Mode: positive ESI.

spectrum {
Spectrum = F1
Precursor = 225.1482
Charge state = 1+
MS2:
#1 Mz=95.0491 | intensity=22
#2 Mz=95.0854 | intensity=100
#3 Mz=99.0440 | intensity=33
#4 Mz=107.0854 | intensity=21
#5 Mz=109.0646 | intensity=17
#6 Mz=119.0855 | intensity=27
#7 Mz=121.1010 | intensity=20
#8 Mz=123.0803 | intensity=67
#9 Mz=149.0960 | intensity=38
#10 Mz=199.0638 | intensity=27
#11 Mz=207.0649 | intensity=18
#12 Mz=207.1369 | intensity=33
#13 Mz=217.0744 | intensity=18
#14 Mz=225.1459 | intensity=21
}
Composition C13H21O3+; not identified further. RT 2.4 min.
Fragment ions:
225.1459 C13H21O3+ (precursor)
207.1369 C13H19O2+
149.0960 C10H13O+
119.0855 C9H11+
109.0646 C7H9O+
107.0854 C8H11+
99.0440 C5H7O2+
95.0854 C7H11+
95.0491 C6H7O+

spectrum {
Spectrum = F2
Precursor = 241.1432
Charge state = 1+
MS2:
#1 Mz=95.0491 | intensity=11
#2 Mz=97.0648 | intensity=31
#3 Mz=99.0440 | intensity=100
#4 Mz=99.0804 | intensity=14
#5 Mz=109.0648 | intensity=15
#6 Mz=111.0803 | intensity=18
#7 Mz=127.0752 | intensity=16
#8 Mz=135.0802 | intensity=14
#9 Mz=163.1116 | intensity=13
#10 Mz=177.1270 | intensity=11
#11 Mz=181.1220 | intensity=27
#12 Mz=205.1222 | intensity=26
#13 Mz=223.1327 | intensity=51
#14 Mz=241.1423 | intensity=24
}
Composition C13H21O4+; not identified further. RT 2.5 min.
Candidates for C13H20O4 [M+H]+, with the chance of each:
tridecane-2,5,8,11-tetrone, CCC(=O)CCC(=O)CCC(=O)CCC(C)=O 0.10
tridecane-2,5,8,12-tetrone, CC(=O)CCCC(=O)CCC(=O)CCC(C)=O 0.06
tridecane-2,5,9,12-tetrone, CC(=O)CCC(=O)CCCC(=O)CCC(C)=O 0.06
other 0.78
Fragment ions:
241.1423 C13H21O4+ (precursor)
223.1327 C13H19O3+
205.1222 C13H17O2+
181.1220 C11H17O2+
177.1270 C12H17O+
163.1116 C11H15O+
127.0752 C7H11O2+
111.0803 C7H11O+
109.0648 C7H9O+
99.0804 C6H11O+
99.0440 C5H7O2+
97.0648 C6H9O+
95.0491 C6H7O+

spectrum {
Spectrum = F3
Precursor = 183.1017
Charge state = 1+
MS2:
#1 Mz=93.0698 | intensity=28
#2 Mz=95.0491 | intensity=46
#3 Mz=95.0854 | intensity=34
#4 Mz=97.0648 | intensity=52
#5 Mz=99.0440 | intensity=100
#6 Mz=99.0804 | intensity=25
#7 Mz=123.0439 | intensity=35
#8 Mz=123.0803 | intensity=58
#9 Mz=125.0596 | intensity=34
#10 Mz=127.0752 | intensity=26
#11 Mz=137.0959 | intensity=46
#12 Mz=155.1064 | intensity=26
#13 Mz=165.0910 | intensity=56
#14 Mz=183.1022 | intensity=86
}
Composition C10H15O3+; not identified further. RT 2.3 min.
Fragment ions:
183.1022 C10H15O3+ (precursor)
165.0910 C10H13O2+
155.1064 C9H15O2+
137.0959 C9H13O+
127.0752 C7H11O2+
125.0596 C7H9O2+
123.0439 C7H7O2+
99.0804 C6H11O+
99.0440 C5H7O2+
97.0648 C6H9O+
95.0854 C7H11+
95.0491 C6H7O+
93.0698 C7H9+

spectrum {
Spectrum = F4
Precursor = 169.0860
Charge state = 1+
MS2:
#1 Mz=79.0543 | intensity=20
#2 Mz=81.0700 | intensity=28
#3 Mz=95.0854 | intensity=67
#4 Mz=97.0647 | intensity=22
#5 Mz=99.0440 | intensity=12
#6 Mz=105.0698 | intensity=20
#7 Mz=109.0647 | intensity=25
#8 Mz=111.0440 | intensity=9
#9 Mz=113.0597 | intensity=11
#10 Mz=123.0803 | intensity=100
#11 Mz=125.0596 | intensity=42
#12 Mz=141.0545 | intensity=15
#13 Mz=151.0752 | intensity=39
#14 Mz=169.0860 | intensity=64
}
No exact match. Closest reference: Terrein, CCCC1CC(=O)C(=O)C1=O ([M+H]+ 155.0703), shifted by +14.0157 (+CH2). (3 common, 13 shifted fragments) That gives C9H12O3 ([M+H]+). Treat the relationship as a lead only. RT 2.4 min.
Fragment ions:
169.0860 C9H13O3+ (precursor)
151.0752 C9H11O2+
125.0596 C7H9O2+
111.0440 C6H7O2+
109.0647 C7H9O+
105.0698 C8H9+
99.0440 C5H7O2+
97.0647 C6H9O+
95.0854 C7H11+
81.0700 C6H9+
79.0543 C6H7+

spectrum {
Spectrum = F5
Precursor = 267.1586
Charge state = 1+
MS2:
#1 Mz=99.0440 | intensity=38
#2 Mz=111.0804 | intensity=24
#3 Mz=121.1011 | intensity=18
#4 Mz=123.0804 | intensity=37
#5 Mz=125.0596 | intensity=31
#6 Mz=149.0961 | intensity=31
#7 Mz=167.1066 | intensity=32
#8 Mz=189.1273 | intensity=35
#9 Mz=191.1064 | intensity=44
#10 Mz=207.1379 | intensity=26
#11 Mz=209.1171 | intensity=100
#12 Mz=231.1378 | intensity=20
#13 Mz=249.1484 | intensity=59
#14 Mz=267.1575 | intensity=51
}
Composition C15H23O4+; not identified further. RT 2.3 min.
Fragment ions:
267.1575 C15H23O4+ (precursor)
249.1484 C15H21O3+
231.1378 C15H19O2+
209.1171 C12H17O3+
207.1379 C13H19O2+
191.1064 C12H15O2+
189.1273 C13H17O+
167.1066 C10H15O2+
149.0961 C10H13O+
125.0596 C7H9O2+
111.0804 C7H11O+
99.0440 C5H7O2+

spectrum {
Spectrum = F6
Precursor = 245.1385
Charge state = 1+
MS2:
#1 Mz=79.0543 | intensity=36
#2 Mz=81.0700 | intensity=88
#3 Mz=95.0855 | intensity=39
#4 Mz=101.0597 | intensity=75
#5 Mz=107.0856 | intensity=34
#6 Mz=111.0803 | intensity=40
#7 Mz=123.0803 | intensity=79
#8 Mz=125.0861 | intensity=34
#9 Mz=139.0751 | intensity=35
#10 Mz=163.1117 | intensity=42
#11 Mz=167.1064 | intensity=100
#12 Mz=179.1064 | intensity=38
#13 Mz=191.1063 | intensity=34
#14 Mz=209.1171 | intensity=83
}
Composition C12H21O5+; not identified further. This ion alone may not settle the call. RT 2.4 min.
Fragment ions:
209.1171 C12H17O3+
191.1063 C12H15O2+
179.1064 C11H15O2+
167.1064 C10H15O2+
163.1117 C11H15O+
139.0751 C8H11O2+
111.0803 C7H11O+
107.0856 C8H11+
101.0597 C5H9O2+
95.0855 C7H11+
81.0700 C6H9+
79.0543 C6H7+

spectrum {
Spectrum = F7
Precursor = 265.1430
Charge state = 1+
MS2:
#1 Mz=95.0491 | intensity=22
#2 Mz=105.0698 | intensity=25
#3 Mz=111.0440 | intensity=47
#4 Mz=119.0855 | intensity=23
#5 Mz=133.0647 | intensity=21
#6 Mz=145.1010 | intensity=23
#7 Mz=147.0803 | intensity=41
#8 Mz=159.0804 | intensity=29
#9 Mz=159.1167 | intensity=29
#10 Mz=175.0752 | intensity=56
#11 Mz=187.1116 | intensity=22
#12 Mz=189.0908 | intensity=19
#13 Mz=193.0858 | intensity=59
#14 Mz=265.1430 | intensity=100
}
Composition C15H21O4+; not identified further. RT 2.5 min.
Fragment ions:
265.1430 C15H21O4+ (precursor)
193.0858 C11H13O3+
189.0908 C12H13O2+
187.1116 C13H15O+
175.0752 C11H11O2+
159.1167 C12H15+
159.0804 C11H11O+
147.0803 C10H11O+
145.1010 C11H13+
133.0647 C9H9O+
119.0855 C9H11+
111.0440 C6H7O2+
105.0698 C8H9+
95.0491 C6H7O+

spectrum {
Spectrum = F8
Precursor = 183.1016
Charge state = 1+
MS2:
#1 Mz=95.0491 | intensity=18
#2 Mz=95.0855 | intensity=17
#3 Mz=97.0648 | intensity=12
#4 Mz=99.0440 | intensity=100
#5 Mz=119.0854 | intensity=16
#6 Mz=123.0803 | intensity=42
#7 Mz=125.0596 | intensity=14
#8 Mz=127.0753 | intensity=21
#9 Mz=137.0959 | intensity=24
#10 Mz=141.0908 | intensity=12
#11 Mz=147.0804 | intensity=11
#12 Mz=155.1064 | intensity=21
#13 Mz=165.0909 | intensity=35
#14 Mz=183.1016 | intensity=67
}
Composition C10H15O3+; not identified further. RT 2.4 min.
Fragment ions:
183.1016 C10H15O3+ (precursor)
165.0909 C10H13O2+
155.1064 C9H15O2+
147.0804 C10H11O+
141.0908 C8H13O2+
137.0959 C9H13O+
127.0753 C7H11O2+
125.0596 C7H9O2+
119.0854 C9H11+
99.0440 C5H7O2+
97.0648 C6H9O+
95.0855 C7H11+
95.0491 C6H7O+

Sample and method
Species named by the depositors: Homo sapiens
Mass spectrometer: Q Exactive
Material: surface swab
Setting: house
Extract: ethanol
Title: Homechem LCMS data
Accession: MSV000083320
